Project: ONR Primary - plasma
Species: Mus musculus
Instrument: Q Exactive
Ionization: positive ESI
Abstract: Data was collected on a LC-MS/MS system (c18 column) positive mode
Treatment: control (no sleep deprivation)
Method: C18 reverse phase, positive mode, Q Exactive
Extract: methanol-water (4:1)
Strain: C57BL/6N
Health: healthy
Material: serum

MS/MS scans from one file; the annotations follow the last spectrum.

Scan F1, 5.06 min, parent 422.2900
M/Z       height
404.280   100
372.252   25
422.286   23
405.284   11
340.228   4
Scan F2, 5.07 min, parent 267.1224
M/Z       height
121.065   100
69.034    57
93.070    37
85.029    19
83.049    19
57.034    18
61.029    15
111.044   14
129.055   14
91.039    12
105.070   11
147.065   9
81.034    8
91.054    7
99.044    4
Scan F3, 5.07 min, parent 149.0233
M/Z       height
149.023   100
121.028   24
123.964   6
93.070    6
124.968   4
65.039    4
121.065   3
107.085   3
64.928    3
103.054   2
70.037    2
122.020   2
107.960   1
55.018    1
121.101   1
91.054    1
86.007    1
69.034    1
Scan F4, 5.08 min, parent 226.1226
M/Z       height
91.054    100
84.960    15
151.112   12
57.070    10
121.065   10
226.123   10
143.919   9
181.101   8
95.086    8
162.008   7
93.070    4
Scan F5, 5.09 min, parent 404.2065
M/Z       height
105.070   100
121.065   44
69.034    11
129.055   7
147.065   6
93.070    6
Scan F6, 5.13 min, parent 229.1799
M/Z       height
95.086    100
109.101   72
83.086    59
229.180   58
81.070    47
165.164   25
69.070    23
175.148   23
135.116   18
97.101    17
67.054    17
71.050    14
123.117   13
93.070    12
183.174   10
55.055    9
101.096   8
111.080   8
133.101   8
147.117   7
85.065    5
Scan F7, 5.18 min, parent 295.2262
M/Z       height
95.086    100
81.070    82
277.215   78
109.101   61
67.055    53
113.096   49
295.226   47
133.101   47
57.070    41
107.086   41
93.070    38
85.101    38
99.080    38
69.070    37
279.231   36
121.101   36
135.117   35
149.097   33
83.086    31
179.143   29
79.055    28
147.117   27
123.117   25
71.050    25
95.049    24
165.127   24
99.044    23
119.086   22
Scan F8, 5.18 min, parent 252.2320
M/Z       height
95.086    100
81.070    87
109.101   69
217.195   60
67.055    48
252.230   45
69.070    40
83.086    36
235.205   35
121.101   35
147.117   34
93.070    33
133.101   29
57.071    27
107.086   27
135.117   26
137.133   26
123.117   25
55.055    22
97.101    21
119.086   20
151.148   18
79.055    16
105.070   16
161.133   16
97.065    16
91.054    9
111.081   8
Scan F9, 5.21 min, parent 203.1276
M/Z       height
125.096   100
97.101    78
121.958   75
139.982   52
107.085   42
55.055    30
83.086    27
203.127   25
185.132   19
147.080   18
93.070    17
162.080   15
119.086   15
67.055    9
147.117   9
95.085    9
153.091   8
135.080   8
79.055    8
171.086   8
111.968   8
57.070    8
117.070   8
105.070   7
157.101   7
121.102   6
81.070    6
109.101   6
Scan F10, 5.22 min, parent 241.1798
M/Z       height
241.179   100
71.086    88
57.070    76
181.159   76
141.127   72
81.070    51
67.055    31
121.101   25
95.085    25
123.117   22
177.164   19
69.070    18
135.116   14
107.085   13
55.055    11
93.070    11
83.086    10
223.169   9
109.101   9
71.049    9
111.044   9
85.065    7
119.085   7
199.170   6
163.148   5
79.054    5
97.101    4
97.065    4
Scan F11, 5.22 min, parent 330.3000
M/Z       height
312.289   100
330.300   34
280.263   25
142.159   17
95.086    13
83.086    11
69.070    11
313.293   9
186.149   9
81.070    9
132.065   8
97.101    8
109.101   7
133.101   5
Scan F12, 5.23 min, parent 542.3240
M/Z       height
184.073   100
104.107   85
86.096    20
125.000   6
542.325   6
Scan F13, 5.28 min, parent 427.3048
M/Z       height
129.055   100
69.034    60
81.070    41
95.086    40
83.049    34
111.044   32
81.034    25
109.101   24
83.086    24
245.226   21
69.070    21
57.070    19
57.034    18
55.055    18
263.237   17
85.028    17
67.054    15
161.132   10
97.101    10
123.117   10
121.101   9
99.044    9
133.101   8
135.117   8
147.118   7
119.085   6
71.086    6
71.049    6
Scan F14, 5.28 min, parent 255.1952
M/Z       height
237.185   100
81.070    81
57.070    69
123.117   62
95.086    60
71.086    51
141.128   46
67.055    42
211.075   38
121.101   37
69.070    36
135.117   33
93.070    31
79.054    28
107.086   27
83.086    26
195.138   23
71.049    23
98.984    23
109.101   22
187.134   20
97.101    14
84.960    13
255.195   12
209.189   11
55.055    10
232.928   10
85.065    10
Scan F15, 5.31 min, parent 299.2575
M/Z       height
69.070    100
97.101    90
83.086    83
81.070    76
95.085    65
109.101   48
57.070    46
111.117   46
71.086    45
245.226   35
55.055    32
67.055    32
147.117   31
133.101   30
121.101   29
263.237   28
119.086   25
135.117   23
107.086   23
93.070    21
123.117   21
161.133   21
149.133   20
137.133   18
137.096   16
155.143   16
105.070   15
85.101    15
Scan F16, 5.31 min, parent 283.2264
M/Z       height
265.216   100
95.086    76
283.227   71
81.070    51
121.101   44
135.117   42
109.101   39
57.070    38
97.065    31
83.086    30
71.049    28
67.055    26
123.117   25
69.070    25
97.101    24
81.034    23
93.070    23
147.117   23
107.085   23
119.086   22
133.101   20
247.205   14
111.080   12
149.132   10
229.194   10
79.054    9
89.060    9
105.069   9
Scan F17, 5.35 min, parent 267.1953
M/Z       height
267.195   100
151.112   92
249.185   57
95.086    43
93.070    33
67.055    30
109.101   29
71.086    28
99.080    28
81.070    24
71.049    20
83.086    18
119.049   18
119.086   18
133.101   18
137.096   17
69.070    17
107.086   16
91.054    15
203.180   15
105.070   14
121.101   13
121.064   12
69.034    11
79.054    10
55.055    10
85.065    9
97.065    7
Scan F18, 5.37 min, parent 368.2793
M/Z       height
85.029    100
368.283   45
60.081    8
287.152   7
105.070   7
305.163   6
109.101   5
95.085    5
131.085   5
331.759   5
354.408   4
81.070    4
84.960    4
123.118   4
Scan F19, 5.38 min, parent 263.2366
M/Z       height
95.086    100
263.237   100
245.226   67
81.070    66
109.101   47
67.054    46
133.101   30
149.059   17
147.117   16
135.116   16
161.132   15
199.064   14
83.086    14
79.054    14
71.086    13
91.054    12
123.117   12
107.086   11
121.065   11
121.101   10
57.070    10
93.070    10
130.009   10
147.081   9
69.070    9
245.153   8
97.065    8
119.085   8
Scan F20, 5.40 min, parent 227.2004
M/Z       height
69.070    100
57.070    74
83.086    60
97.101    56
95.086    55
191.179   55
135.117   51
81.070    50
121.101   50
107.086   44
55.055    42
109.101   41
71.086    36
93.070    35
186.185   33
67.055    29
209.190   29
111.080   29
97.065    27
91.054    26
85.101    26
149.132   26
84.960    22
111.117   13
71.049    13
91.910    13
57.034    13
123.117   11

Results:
F1 (422.2900): Assigned ions: 404.280 C24H38NO4+, 340.228 C22H30NO2+. Ion C24H40NO5+, likely [M+H]+ of C24H39NO5; structure open. Estimated probability 0.99.
F2 (267.1224): Composition C14H19O5+; not identified further. Estimated probability 1.00.
Candidates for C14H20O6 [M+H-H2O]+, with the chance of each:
  Cc1ccc(C2OC(CO)C(O)C(C(O)CO)O2)cc1 (0.06)
  Cc1ccc(C2OCC(O)C(C(O)C(O)CO)O2)cc1 (0.06)
  none of these (0.88)
F3 (149.0233): Composition C8H5O3+; not identified further.
F4 (226.1226): Composition C15H16NO+; not identified further. Estimated probability 1.00.
F5 (404.2065): Fragment formulas: 147.065 C6H11O4+, 129.055 C6H9O3+, 121.065 C8H9O+, 105.070 C8H9+, 93.070 C7H9+, 69.034 C4H5O+. Ion C22H30NO6+, likely [M+NH4]+ of C22H26O6; structure open. Estimated probability 0.98.
Candidates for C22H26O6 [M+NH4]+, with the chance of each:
  Cc1ccc(C2OC3COC(c4ccc(C)cc4)OC3C(C(O)CO)O2)cc1 (0.47)
  Cc1ccc(C2OCC(C(O)C(O)C3COC(c4ccc(C)cc4)O3)O2)cc1 (0.09)
  Cc1ccccc1C1OC2COC(c3ccccc3C)OC2C(C(O)CO)O1 (0.04)
  Cc1ccc(C2OCC(C3OC(c4ccc(C)cc4)OC3C(O)CO)O2)cc1 (0.03)
  none of these (0.37)
F6 (229.1799): Assigned ions: 165.164 C12H21+, 109.101 C8H13+, 95.086 C7H11+, 83.086 C6H11+, 81.070 C6H9+, 69.070 C5H9+. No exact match. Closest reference: Dodecanedioic acid, O=C(O)CCCCCCCCCCC(=O)O ([M+H-H2O]+ 213.1485), shifted by +16.0313 (+CH4). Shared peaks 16, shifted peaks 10. Ion formula C13H25O3+. The scaffold is a hypothesis.
F7 (295.2262): Composition C18H31O3+; not identified further.
F8 (252.2320): Composition C16H30NO+; not identified further. Estimated probability 1.00.
F9 (203.1276): Ion C10H19O4+, likely [M+H]+ of C10H18O4; structure open.
Candidates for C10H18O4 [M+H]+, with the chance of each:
  COC(=O)CCCCCCCC(=O)O (0.46)
  Sebacic acid, O=C(O)CCCCCCCCC(=O)O (0.21)
  none of these (0.33)
F10 (241.1798): Composition C14H25O3+; not identified further. Estimated probability 1.00.
Candidates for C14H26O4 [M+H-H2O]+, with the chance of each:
  CCCCCCCCC(=O)CCC(O)CC(=O)O (in silico) (0.09)
  6-hydroxy-4-oxotetradecanoic acid, CCCCCCCCC(O)CC(=O)CCC(=O)O (0.04)
  none of these (0.87)
F11 (330.3000): Ion C19H40NO3+, likely [M+H]+ of C19H39NO3; structure open.
Candidates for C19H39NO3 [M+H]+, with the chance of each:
  CCCCCCCCC(N)C(O)CCCCCCCC(=O)OC (in silico) (0.06)
  methyl 9-amino-10-hydroxyoctadecanoate, CCCCCCCCC(O)C(N)CCCCCCCC(=O)OC (0.06)
  none of these (0.88)
F12 (542.3240): Fragments are those of a lysophosphatidylcholine. Mass fits LPC 20:5, C28H48NO7P, as [M+H]+.
F13 (427.3048): Composition C24H43O6+; not identified further. Estimated probability 0.96.
Candidates, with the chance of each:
  CCCCCC=CCC=CCCCCCCCC(=O)OC(CO)C1OCC(O)C1O as [M+H]+ (0.09)
  CCCCCCC(O)CC=CCCCCCCCC(=O)OC(CO)C1OCC(O)C1O as [M+H-H2O]+ (0.04)
  none of these (0.87)
F14 (255.1952): Fragment formulas: 237.185 C15H25O2+, 123.117 C9H15+, 81.070 C6H9+, 57.070 C4H9+. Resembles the [M+H-H2O]+ spectrum of 8-hydroxy-8-(3-octyloxiran-2-yl)octanoic acid (CCCCCCCCC1OC1C(O)CCCCCCC(=O)O, m/z 297.2424); the precursor differs by -C3H6. 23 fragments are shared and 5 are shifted. Ion formula C15H27O3+. The link is tentative.
F15 (299.2575): Composition C18H35O3+; not identified further. Estimated probability 1.00.
F16 (283.2264): Fragments: 265.216 C17H29O2+, 121.101 C9H13+, 95.086 C7H11+, 81.070 C6H9+. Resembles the [M+H-H2O]+ spectrum of FA 16:1 (m/z 237.2213); the precursor differs by +CH2O2. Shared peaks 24, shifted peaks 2. That gives C17H31O3+. The scaffold is a hypothesis.
F17 (267.1953): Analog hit: FA 18:3;O | [M+H]+ | delta -28.0313 | -C2H4. (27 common, 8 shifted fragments) So [M+H]+ of C16H26O3. Most simply C2H4 fewer (chain two carbons shorter), position undetermined. Treat the relationship as a lead only.
F18 (368.2793): Composition C21H38NO4+; not identified further.
F19 (263.2366): Composition C18H31O+; not identified further. Class: Fatty Acyls. Estimated probability 1.00.
F20 (227.2004): Main product ions: 97.101 C7H13+, 83.086 C6H11+, 69.070 C5H9+, 57.070 C4H9+. Composition C14H27O2+; not identified further. Estimated probability 1.00.
